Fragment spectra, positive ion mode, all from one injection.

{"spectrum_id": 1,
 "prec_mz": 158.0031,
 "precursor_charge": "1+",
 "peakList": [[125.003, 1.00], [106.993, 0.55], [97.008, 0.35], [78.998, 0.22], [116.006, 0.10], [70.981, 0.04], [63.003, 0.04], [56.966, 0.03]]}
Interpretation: Unknown. RT = 3.7 min

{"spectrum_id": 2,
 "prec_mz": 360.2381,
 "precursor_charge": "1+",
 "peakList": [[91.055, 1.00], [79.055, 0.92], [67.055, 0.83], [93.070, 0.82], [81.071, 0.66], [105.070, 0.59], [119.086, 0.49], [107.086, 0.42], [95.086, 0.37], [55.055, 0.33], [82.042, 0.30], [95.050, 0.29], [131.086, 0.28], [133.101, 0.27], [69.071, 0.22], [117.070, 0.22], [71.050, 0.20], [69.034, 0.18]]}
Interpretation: Ion C18H34NO6+, likely [M+NH4]+ of C18H30O6; structure open. Confidence 0.98. RT = 3.3 min.
Peak formulas, by exact mass: 133.101 C10H13+ | 131.086 C10H11+ | 119.086 C9H11+ | 117.070 C9H9+ | 107.086 C8H11+ | 105.070 C8H9+ | 95.086 C7H11+ | 95.050 C6H7O+ | 93.070 C7H9+ | 91.055 C7H7+ | 81.071 C6H9+ | 79.055 C6H7+ | 71.050 C4H7O+ | 69.071 C5H9+ | 69.034 C4H5O+ | 67.055 C5H7+ | 55.055 C4H7+

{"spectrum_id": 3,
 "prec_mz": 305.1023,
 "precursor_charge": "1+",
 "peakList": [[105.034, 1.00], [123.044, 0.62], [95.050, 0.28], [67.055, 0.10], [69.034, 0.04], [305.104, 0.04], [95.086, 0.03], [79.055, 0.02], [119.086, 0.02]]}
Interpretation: The ion is C16H17O6+. Confidence 0.99. RT = 3.3 min.
Peak formulas, by exact mass: 305.104 C16H17O6+ (precursor) | 123.044 C7H7O2+ | 105.034 C7H5O+ | 95.050 C6H7O+ | 69.034 C4H5O+ | 67.055 C5H7+
Possible structures (probability): cleistodiendiol, CC(=O)OC1C=CC(O)C(O)C1=COC(=O)c1ccccc1 as [M+H]+, p=8% | CC(=O)OC1C=CC(O)C(O)C1(O)COC(=O)c1ccccc1 as [M+H-H2O]+, p=3% | CC(=O)OC1C=CC(O)C(O)(COC(=O)c2ccccc2)C1O as [M+H-H2O]+, p=3% | something else, p=86%

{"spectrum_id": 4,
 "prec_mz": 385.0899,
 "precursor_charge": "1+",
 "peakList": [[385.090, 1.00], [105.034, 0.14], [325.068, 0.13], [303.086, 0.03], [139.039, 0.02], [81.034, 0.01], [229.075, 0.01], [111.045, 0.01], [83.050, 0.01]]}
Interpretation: Ion C18H18NaO8+, likely [M+Na]+ of C18H18O8; structure open. Confidence 0.97. RT = 3.2 min.
Peak formulas, by exact mass: 385.090 C18H18NaO8+ (precursor) | 325.068 C16H14NaO6+ | 139.039 C7H7O3+ | 111.045 C6H7O2+ | 105.034 C7H5O+ | 81.034 C5H5O+
Possible structures for C18H18O8 [M+Na]+ (probability): Crotepoxide, CC(=O)OC1C2OC2C2OC2(COC(=O)c2ccccc2)C1OC(C)=O, p=33% | CC(=O)OC1C=CC(=O)OC1C(COC(=O)c1ccccc1)OC(C)=O, p=10% | CC(=O)OCC(OC(C)=O)C1OC(=O)C=CC1OC(=O)c1ccccc1, p=5% | C#CC1(O)C(COC(=O)c2ccccc2)OC(OC(C)=O)C1OC(C)=O, p=4% | something else, p=48%

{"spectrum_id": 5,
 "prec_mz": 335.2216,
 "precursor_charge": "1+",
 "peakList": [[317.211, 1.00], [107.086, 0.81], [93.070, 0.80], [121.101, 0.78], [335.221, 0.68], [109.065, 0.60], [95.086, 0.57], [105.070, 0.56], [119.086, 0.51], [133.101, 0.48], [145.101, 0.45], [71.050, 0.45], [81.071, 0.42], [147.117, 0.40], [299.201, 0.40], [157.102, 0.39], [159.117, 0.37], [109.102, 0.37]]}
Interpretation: The ion is C20H31O4+. Confidence 1.00. RT = 3.0 min.
Peak formulas, by exact mass: 335.221 C20H31O4+ (precursor) | 317.211 C20H29O3+ | 299.201 C20H27O2+ | 159.117 C12H15+ | 157.102 C12H13+ | 147.117 C11H15+ | 145.101 C11H13+ | 133.101 C10H13+ | 121.101 C9H13+ | 119.086 C9H11+ | 109.102 C8H13+ | 109.065 C7H9O+ | 107.086 C8H11+ | 105.070 C8H9+ | 95.086 C7H11+ | 93.070 C7H9+ | 81.071 C6H9+ | 71.050 C4H7O+

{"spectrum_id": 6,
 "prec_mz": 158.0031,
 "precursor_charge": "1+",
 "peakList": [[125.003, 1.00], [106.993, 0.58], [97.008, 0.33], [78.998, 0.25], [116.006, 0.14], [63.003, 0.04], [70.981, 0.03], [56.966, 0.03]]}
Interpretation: No annotation. RT = 3.2 min

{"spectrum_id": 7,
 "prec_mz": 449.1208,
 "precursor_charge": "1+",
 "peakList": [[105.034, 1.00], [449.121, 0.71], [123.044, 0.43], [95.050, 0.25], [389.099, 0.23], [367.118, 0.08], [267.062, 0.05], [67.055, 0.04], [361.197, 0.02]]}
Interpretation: Ion C23H22NaO8+, likely [M+Na]+ of C23H22O8; structure open. Class: Benzene and substituted derivatives. Confidence 0.99. RT = 3.5 min.
Peak formulas, by exact mass: 449.121 C23H22NaO8+ (precursor) | 389.099 C21H18NaO6+ | 123.044 C7H7O2+ | 105.034 C7H5O+ | 95.050 C6H7O+
Possible structures for C23H22O8 [M+Na]+ (probability): HY-N2634, CC(=O)OC1C(OC(=O)c2ccccc2)C=CC(O)C1(O)COC(=O)c1ccccc1, p=18% | Uvaridacol A, CC(=O)OC1C(COC(=O)c2ccccc2)=CC(O)C(O)C1OC(=O)c1ccccc1, p=11% | Uvaridacol H, CC(=O)OC1C(O)C(OC(=O)c2ccccc2)C=CC1(O)COC(=O)c1ccccc1, p=10% | CC(=O)OC1C(OC(=O)c2ccccc2)C(COC(=O)c2ccccc2)=CC(O)C1O, p=5% | Uvarigranol E, CC(=O)OCC1(O)C(OC(=O)c2ccccc2)C=CC(OC(=O)c2ccccc2)C1O, p=4% | something else, p=52%

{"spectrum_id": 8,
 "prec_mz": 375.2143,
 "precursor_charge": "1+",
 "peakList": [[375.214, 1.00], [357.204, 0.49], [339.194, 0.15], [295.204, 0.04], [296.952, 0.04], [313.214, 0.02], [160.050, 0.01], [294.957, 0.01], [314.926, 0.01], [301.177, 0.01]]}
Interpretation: Ion C20H32NaO5+, likely [M+Na]+ of C20H32O5; structure open. Confidence 0.95. RT = 3.1 min.
Peak formulas, by exact mass: 375.214 C20H32NaO5+ (precursor) | 357.204 C20H30NaO4+ | 295.204 C19H28NaO+
Possible structures for C20H32O5 [M+Na]+ (probability): PGI2, CCCCCC(O)C=CC1C(O)CC2OC(=CCCCC(=O)O)CC21, p=25% | 15-keto Prostaglandin E1, CCCCCC(=O)C=CC1C(O)CC(=O)C1CCCCCCC(=O)O, p=21% | Prostaglandin H2, CCCCCC(O)C=CC1C2CC(OO2)C1CC=CCCCC(=O)O, p=4% | something else, p=50%

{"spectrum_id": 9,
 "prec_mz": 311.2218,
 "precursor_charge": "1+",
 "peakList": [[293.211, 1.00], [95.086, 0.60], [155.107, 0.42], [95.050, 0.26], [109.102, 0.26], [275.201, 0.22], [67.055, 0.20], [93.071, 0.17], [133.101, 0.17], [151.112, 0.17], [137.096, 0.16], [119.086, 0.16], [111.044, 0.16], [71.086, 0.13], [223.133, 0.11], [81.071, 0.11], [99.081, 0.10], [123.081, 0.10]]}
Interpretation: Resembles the [M+H-H2O]+ spectrum of 8-hydroxy-8-(3-octyloxiran-2-yl)octanoic acid (CCCCCCCCC1OC1C(O)CCCCCCC(=O)O, m/z 297.2424); the precursor differs by +O -H2. Ion formula C18H31O4+. The formula is firmer than the structure. RT = 3.7 min.
Peak formulas, by exact mass: 293.211 C18H29O3+ | 275.201 C18H27O2+ | 155.107 C9H15O2+ | 151.112 C10H15O+ | 137.096 C9H13O+ | 123.081 C8H11O+ | 119.086 C9H11+ | 111.044 C6H7O2+ | 109.102 C8H13+ | 99.081 C6H11O+ | 95.086 C7H11+ | 95.050 C6H7O+ | 93.071 C7H9+ | 81.071 C6H9+ | 71.086 C5H11+ | 67.055 C5H7+

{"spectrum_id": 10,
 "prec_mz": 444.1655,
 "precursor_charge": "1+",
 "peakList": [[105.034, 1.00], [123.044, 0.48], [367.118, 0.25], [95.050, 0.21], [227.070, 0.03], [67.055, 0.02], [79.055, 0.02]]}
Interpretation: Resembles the [M+NH4]+ spectrum of (5-benzoyloxy-4,6-dihydroxy-3-methoxycyclohexen-1-yl)methyl benzoate (COC1C=C(COC(=O)c2ccccc2)C(O)C(OC(=O)c2ccccc2)C1O, m/z 416.1704); the precursor differs by +CO. Likely C23H22O8, observed as [M+NH4]+. The link is tentative. RT = 3.3 min.
Peak formulas, by exact mass: 367.118 C21H19O6+ | 227.070 C14H11O3+ | 123.044 C7H7O2+ | 105.034 C7H5O+ | 95.050 C6H7O+

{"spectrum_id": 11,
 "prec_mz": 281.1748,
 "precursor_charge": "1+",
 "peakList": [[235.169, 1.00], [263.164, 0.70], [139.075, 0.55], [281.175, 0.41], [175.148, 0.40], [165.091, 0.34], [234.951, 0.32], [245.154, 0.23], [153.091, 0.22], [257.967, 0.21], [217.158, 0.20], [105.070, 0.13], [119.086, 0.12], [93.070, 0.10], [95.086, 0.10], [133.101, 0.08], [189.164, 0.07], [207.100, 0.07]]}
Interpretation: Ion C16H25O4+, likely [M+H]+ of C16H24O4; structure open. Confidence 0.92. RT = 3.1 min.
Peak formulas, by exact mass: 281.175 C16H25O4+ (precursor) | 263.164 C16H23O3+ | 245.154 C16H21O2+ | 235.169 C15H23O2+ | 189.164 C14H21+ | 175.148 C13H19+ | 165.091 C10H13O2+ | 153.091 C9H13O2+ | 139.075 C8H11O2+ | 133.101 C10H13+ | 119.086 C9H11+ | 105.070 C8H9+ | 95.086 C7H11+ | 93.070 C7H9+
Possible structures for C16H24O4 [M+H]+ (probability): CC1CCCC=CC2CC(O)CC2C(O)C=CC(=O)O1, p=23% | CC12CCC3C(C)(C(=O)O)CCCC3(C)C1CC(=O)O2, p=3% | something else, p=74%

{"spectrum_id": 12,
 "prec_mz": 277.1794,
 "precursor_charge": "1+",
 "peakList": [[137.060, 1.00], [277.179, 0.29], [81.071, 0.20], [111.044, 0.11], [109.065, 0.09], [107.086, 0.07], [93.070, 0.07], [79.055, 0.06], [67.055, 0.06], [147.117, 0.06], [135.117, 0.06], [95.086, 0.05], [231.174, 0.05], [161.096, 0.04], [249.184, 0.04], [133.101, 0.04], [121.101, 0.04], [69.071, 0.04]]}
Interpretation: The ion is C17H25O3+. Confidence 1.00. RT = 3.4 min.
Peak formulas, by exact mass: 277.179 C17H25O3+ (precursor) | 231.174 C16H23O+ | 161.096 C11H13O+ | 147.117 C11H15+ | 137.060 C8H9O2+ | 135.117 C10H15+ | 133.101 C10H13+ | 121.101 C9H13+ | 111.044 C6H7O2+ | 109.065 C7H9O+ | 107.086 C8H11+ | 95.086 C7H11+ | 93.070 C7H9+ | 81.071 C6H9+ | 79.055 C6H7+ | 69.071 C5H9+ | 67.055 C5H7+

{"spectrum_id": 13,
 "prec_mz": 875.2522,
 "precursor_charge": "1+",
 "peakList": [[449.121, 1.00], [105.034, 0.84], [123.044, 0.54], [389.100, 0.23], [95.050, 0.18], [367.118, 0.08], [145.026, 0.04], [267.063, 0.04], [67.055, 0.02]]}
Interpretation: Ion C46H44NaO16+, likely [2M+Na]+ of C23H22O8; structure open. This ion alone may not settle the call. Confidence 0.90. RT = 3.3 min.
Peak formulas, by exact mass: 389.100 C21H18NaO6+ | 145.026 C7H6NaO2+ | 123.044 C7H7O2+ | 105.034 C7H5O+ | 95.050 C6H7O+

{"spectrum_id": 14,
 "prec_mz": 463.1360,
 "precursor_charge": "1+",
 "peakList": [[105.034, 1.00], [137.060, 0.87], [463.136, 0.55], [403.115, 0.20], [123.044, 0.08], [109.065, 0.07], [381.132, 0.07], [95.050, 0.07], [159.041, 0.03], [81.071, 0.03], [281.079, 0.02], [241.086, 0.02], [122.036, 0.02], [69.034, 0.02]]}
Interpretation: Ion C24H24NaO8+, likely [M+Na]+ of C24H24O8; structure open. Confidence 0.96. RT = 3.8 min.
Peak formulas, by exact mass: 463.136 C24H24NaO8+ (precursor) | 403.115 C22H20NaO6+ | 381.132 C20H22NaO6+ | 137.060 C8H9O2+ | 123.044 C7H7O2+ | 109.065 C7H9O+ | 105.034 C7H5O+ | 95.050 C6H7O+
Possible structures for C24H24O8 [M+Na]+ (probability): COC1C=CC(OC(=O)c2ccccc2)C(OC(C)=O)C1(O)COC(=O)c1ccccc1, p=19% | Uvaridacol B, COC1C=C(COC(=O)c2ccccc2)C(OC(C)=O)C(OC(=O)c2ccccc2)C1O, p=15% | COC1C=C(COC(=O)c2ccccc2)C(O)C(OC(=O)c2ccccc2)C1OC(C)=O (in silico), p=3% | something else, p=63%

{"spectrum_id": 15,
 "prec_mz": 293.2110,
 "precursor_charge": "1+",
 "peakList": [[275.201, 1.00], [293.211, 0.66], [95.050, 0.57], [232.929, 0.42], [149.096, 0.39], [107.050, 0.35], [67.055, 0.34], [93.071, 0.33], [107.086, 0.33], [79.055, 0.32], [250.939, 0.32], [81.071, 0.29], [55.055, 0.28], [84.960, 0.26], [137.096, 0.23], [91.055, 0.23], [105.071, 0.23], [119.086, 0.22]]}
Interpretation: The ion is C18H29O3+. Confidence 1.00. RT = 3.6 min.
Peak formulas, by exact mass: 293.211 C18H29O3+ (precursor) | 275.201 C18H27O2+ | 149.096 C10H13O+ | 137.096 C9H13O+ | 119.086 C9H11+ | 107.086 C8H11+ | 107.050 C7H7O+ | 105.071 C8H9+ | 95.050 C6H7O+ | 93.071 C7H9+ | 91.055 C7H7+ | 81.071 C6H9+ | 79.055 C6H7+ | 67.055 C5H7+ | 55.055 C4H7+

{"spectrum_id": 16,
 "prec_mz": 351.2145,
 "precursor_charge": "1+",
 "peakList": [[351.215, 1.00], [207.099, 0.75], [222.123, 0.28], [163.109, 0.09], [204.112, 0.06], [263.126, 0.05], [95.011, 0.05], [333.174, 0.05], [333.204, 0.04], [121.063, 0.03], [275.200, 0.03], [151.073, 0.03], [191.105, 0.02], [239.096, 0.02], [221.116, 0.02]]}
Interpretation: Ion C18H32NaO5+, likely [M+Na]+ of C18H32O5; structure open. Confidence 0.94. RT = 3.7 min.
Peak formulas, by exact mass: 351.215 C18H32NaO5+ (precursor) | 333.204 C18H30NaO4+ | 275.200 C16H28NaO2+ | 263.126 C13H20NaO4+ | 207.099 C10H16NaO3+ | 163.109 C9H16NaO+ | 151.073 C7H12NaO2+ | 121.063 C6H10NaO+ | 95.011 C3H4NaO2+

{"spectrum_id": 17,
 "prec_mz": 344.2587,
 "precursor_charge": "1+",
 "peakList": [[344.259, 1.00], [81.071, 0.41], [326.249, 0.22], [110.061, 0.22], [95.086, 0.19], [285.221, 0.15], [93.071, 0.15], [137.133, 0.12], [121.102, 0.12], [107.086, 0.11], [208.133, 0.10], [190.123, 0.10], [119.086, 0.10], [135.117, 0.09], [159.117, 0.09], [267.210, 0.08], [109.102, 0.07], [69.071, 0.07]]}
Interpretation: Ion C22H34NO2+, likely [M+H]+ of C22H33NO2; structure open. Confidence 0.72. RT = 3.7 min.
Peak formulas, by exact mass: 344.259 C22H34NO2+ (precursor) | 326.249 C22H32NO+ | 285.221 C20H29O+ | 208.133 C12H18NO2+ | 190.123 C12H16NO+ | 159.117 C12H15+ | 137.133 C10H17+ | 135.117 C10H15+ | 121.102 C9H13+ | 119.086 C9H11+ | 110.061 C6H8NO+ | 109.102 C8H13+ | 107.086 C8H11+ | 95.086 C7H11+ | 93.071 C7H9+ | 81.071 C6H9+ | 69.071 C5H9+

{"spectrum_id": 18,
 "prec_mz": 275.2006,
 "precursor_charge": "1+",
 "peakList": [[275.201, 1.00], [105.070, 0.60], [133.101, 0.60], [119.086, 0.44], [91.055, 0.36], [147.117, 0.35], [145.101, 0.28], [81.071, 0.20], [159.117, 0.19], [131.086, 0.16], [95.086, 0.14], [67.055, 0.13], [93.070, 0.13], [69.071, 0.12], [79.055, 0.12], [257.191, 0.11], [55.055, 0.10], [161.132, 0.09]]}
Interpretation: The ion is C18H27O2+. Confidence 1.00. RT = 3.1 min.
Peak formulas, by exact mass: 275.201 C18H27O2+ (precursor) | 257.191 C18H25O+ | 161.132 C12H17+ | 159.117 C12H15+ | 147.117 C11H15+ | 145.101 C11H13+ | 133.101 C10H13+ | 131.086 C10H11+ | 119.086 C9H11+ | 105.070 C8H9+ | 95.086 C7H11+ | 93.070 C7H9+ | 91.055 C7H7+ | 81.071 C6H9+ | 79.055 C6H7+ | 69.071 C5H9+ | 67.055 C5H7+ | 55.055 C4H7+

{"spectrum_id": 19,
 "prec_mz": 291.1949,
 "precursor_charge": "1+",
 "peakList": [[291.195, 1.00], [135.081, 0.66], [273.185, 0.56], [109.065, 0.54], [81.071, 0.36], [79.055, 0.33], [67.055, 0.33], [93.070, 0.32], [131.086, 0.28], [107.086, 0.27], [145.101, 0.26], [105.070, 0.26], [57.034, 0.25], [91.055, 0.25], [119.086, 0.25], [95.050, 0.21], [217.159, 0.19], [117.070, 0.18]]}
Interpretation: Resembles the [M+H-H2O]+ spectrum of FA 18:3;O2 (m/z 293.2111); the precursor differs by -H2. Ion formula C18H27O3+. The formula is firmer than the structure. RT = 3.4 min.
Peak formulas, by exact mass: 291.195 C18H27O3+ (precursor) | 273.185 C18H25O2+ | 145.101 C11H13+ | 135.081 C9H11O+ | 131.086 C10H11+ | 119.086 C9H11+ | 117.070 C9H9+ | 109.065 C7H9O+ | 107.086 C8H11+ | 105.070 C8H9+ | 95.050 C6H7O+ | 93.070 C7H9+ | 91.055 C7H7+ | 81.071 C6H9+ | 79.055 C6H7+ | 67.055 C5H7+ | 57.034 C3H5O+

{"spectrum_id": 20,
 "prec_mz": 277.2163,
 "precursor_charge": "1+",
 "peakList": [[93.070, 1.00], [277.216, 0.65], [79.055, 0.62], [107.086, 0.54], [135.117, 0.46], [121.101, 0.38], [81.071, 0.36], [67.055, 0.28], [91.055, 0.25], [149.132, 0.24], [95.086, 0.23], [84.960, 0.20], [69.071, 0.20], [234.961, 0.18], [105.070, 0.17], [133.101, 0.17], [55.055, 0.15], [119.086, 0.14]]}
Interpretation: The ion is C18H29O2+. Confidence 1.00. RT = 3.7 min.
Peak formulas, by exact mass: 277.216 C18H29O2+ (precursor) | 149.132 C11H17+ | 135.117 C10H15+ | 133.101 C10H13+ | 121.101 C9H13+ | 119.086 C9H11+ | 107.086 C8H11+ | 105.070 C8H9+ | 95.086 C7H11+ | 93.070 C7H9+ | 91.055 C7H7+ | 81.071 C6H9+ | 79.055 C6H7+ | 69.071 C5H9+ | 67.055 C5H7+ | 55.055 C4H7+

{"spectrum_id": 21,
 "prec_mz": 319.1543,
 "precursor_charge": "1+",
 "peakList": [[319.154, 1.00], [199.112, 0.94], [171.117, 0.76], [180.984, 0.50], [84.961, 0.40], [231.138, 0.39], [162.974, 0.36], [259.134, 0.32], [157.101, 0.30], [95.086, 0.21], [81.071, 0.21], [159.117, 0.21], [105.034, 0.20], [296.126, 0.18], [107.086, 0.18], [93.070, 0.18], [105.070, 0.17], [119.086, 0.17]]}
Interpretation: The ion is C18H23O5+. Confidence 0.96. RT = 3.2 min.
Peak formulas, by exact mass: 319.154 C18H23O5+ (precursor) | 259.134 C16H19O3+ | 231.138 C15H19O2+ | 199.112 C14H15O+ | 171.117 C13H15+ | 159.117 C12H15+ | 157.101 C12H13+ | 119.086 C9H11+ | 107.086 C8H11+ | 105.070 C8H9+ | 105.034 C7H5O+ | 95.086 C7H11+ | 93.070 C7H9+ | 81.071 C6H9+

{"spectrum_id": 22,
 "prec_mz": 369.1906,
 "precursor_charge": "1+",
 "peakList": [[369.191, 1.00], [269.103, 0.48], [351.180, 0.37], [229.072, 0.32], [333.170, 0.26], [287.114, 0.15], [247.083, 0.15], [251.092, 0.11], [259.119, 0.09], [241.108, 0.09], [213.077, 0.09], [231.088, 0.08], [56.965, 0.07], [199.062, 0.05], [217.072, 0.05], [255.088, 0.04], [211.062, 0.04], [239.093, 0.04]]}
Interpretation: Formula only (level 4): ion C19H29O7+; adduct uncertain. RT = 2.9 min.
Peak formulas, by exact mass: 369.191 C19H29O7+ (precursor) | 351.180 C19H27O6+ | 333.170 C19H25O5+ | 287.114 C13H19O7+ | 269.103 C13H17O6+ | 259.119 C12H19O6+ | 255.088 C12H15O6+ | 251.092 C13H15O5+ | 247.083 C10H15O7+ | 241.108 C12H17O5+ | 239.093 C12H15O5+ | 231.088 C10H15O6+ | 229.072 C10H13O6+ | 217.072 C9H13O6+ | 213.077 C10H13O5+ | 211.062 C10H11O5+

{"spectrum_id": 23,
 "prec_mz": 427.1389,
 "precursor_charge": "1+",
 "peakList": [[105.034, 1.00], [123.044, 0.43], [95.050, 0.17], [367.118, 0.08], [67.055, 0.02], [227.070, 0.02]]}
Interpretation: The ion is C23H23O8+. Confidence 0.99. RT = 3.3 min.
Peak formulas, by exact mass: 367.118 C21H19O6+ | 123.044 C7H7O2+ | 105.034 C7H5O+ | 95.050 C6H7O+

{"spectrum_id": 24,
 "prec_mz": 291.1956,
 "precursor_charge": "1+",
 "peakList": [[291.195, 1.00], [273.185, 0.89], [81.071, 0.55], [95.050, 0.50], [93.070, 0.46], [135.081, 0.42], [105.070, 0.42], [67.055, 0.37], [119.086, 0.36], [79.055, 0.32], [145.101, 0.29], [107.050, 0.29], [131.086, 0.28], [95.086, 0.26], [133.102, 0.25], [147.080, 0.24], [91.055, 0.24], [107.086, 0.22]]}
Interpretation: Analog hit: FA 18:3;O2 | [M+H-H2O]+ | delta -2.0157 | -H2. That gives C18H27O3+. Treat the relationship as a lead only. RT = 2.7 min.
Peak formulas, by exact mass: 291.195 C18H27O3+ (precursor) | 273.185 C18H25O2+ | 147.080 C10H11O+ | 145.101 C11H13+ | 135.081 C9H11O+ | 133.102 C10H13+ | 131.086 C10H11+ | 119.086 C9H11+ | 107.086 C8H11+ | 107.050 C7H7O+ | 105.070 C8H9+ | 95.086 C7H11+ | 95.050 C6H7O+ | 93.070 C7H9+ | 91.055 C7H7+ | 81.071 C6H9+ | 79.055 C6H7+ | 67.055 C5H7+

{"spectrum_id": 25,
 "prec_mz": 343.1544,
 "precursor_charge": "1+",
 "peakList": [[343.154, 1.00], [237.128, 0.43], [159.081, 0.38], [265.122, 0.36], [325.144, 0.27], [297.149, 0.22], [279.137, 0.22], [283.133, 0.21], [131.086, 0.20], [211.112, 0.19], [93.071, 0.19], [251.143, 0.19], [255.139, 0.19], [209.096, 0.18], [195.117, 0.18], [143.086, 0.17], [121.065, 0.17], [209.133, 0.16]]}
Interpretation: The ion is C20H23O5+. Confidence 1.00. RT = 3.1 min.
Peak formulas, by exact mass: 343.154 C20H23O5+ (precursor) | 325.144 C20H21O4+ | 297.149 C19H21O3+ | 283.133 C18H19O3+ | 265.122 C18H17O2+ | 255.139 C17H19O2+ | 251.143 C18H19O+ | 237.128 C17H17O+ | 211.112 C15H15O+ | 209.133 C16H17+ | 209.096 C15H13O+ | 195.117 C15H15+ | 159.081 C11H11O+ | 143.086 C11H11+ | 131.086 C10H11+ | 121.065 C8H9O+ | 93.071 C7H9+

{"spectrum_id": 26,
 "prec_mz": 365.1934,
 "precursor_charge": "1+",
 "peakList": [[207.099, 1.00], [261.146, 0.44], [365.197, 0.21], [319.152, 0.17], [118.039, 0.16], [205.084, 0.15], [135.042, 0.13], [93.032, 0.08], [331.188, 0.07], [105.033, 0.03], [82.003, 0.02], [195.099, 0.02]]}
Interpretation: Ion C18H30NaO6+, likely [M+Na]+ of C18H30O6; structure open. Confidence 0.94. RT = 3.4 min.
Peak formulas, by exact mass: 365.197 C18H30NaO6+ (precursor) | 319.152 C16H24NaO5+ | 261.146 C14H22NaO3+ | 207.099 C10H16NaO3+ | 205.084 C10H14NaO3+ | 135.042 C6H8NaO2+ | 93.032 C4H6NaO+

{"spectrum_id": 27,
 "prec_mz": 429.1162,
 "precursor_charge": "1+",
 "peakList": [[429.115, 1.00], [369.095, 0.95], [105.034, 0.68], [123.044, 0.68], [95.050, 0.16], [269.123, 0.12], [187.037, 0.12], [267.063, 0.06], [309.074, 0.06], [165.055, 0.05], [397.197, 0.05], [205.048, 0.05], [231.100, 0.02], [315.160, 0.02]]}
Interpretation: Ion C20H22NaO9+, likely [M+Na]+ of C20H22O9; structure open. Confidence 0.97. RT = 3.1 min.
Peak formulas, by exact mass: 429.115 C20H22NaO9+ (precursor) | 369.095 C18H18NaO7+ | 309.074 C16H14NaO5+ | 267.063 C14H12NaO4+ | 205.048 C9H10NaO4+ | 187.037 C9H8NaO3+ | 165.055 C9H9O3+ | 123.044 C7H7O2+ | 105.034 C7H5O+ | 95.050 C6H7O+
Possible structures for C20H22O9 [M+Na]+ (probability): CC(=O)OC1C=CC(OC(C)=O)C(O)(COC(=O)c2ccccc2)C1OC(C)=O, p=14% | CC(=O)OC1OC2(CCC2OC(=O)c2ccccc2)C(OC(C)=O)C1OC(C)=O, p=9% | CC(=O)OC1OC2(CC2COC(=O)c2ccccc2)C(OC(C)=O)C1OC(C)=O, p=7% | something else, p=70%

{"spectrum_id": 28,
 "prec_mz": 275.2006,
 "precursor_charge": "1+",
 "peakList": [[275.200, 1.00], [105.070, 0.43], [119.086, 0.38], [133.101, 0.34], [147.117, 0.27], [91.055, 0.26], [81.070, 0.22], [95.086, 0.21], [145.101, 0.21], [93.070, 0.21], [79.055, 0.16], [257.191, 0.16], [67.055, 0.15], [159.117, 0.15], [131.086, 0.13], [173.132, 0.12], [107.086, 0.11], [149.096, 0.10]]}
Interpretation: The ion is C18H27O2+. Confidence 1.00. RT = 3.7 min.
Peak formulas, by exact mass: 275.200 C18H27O2+ (precursor) | 257.191 C18H25O+ | 173.132 C13H17+ | 159.117 C12H15+ | 149.096 C10H13O+ | 147.117 C11H15+ | 145.101 C11H13+ | 133.101 C10H13+ | 131.086 C10H11+ | 119.086 C9H11+ | 107.086 C8H11+ | 105.070 C8H9+ | 95.086 C7H11+ | 93.070 C7H9+ | 91.055 C7H7+ | 81.070 C6H9+ | 79.055 C6H7+ | 67.055 C5H7+

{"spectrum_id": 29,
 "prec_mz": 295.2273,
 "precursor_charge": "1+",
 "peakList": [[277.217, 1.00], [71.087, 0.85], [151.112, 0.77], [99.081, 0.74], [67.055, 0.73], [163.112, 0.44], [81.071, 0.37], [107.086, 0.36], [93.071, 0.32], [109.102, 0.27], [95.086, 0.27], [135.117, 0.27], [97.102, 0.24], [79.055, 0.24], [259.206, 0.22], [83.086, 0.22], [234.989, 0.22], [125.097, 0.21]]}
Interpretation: The ion is C18H31O3+. Confidence 1.00. RT = 3.6 min.
Peak formulas, by exact mass: 277.217 C18H29O2+ | 259.206 C18H27O+ | 163.112 C11H15O+ | 151.112 C10H15O+ | 135.117 C10H15+ | 125.097 C8H13O+ | 109.102 C8H13+ | 107.086 C8H11+ | 99.081 C6H11O+ | 97.102 C7H13+ | 95.086 C7H11+ | 93.071 C7H9+ | 83.086 C6H11+ | 81.071 C6H9+ | 79.055 C6H7+ | 71.087 C5H11+ | 67.055 C5H7+

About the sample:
Source: Croton meridionalis
MS platform: Q Exactive
Preparation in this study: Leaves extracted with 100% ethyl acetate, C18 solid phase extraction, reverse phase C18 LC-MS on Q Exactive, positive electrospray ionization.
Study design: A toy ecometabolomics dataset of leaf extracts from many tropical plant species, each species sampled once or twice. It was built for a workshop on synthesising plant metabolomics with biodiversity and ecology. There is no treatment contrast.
This injection: extract: ethyl acetate (100%); material: leaves; method: Q Exactive, reverse phase C18, ESI positive
Study: sdiv ecometabolomics toydataset
Repository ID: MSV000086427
